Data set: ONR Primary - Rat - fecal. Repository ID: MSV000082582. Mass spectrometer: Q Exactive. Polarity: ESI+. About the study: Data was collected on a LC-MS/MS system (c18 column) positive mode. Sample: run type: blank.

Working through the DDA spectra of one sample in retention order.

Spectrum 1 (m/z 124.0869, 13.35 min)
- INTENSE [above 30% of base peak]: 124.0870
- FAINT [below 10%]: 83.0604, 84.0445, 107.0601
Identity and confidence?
Composition C6H10N3+; not identified further.
Peak formulas, by exact mass: m/z 124.0870 C6H10N3+ (precursor); m/z 107.0601 C6H7N2+ (NH3 lost); m/z 83.0604 C4H7N2+ (C2H3N lost)

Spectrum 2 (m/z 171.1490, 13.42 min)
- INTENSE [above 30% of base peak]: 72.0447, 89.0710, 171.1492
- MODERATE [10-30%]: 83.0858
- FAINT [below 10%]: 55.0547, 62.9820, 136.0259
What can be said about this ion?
Ion C9H19N2O+, likely [M+H]+ of C9H18N2O; structure open.
Peak formulas, by exact mass: m/z 171.1492 C9H19N2O+ (precursor); m/z 89.0710 C3H9N2O+ (C6H10 lost); m/z 83.0858 C6H11+ (C3H8N2O lost); m/z 72.0447 C3H6NO+ (C6H13N lost); m/z 55.0547 C4H7+
Possible structures for C9H18N2O [M+H]+ (probability): 3-Cyclohexyl-1,1-dimethylurea, CN(C)C(=O)NC1CCCCC1 14%; none of these 86%

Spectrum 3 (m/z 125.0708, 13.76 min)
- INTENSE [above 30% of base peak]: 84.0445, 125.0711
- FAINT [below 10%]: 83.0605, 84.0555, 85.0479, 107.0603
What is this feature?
Composition C6H9N2O+; not identified further.
Peak formulas, by exact mass: m/z 125.0711 C6H9N2O+ (precursor); m/z 84.0445 C4H6NO+ (C2H3N lost); m/z 83.0605 C4H7N2+ (C2H2O lost)

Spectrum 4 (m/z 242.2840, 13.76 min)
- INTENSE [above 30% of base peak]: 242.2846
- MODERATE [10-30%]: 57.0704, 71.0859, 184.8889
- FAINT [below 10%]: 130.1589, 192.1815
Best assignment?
Composition C16H36N+; not identified further.
Peak formulas, by exact mass: m/z 242.2846 C16H36N+ (precursor); m/z 130.1589 C8H20N+; m/z 71.0859 C5H11+; m/z 57.0704 C4H9+
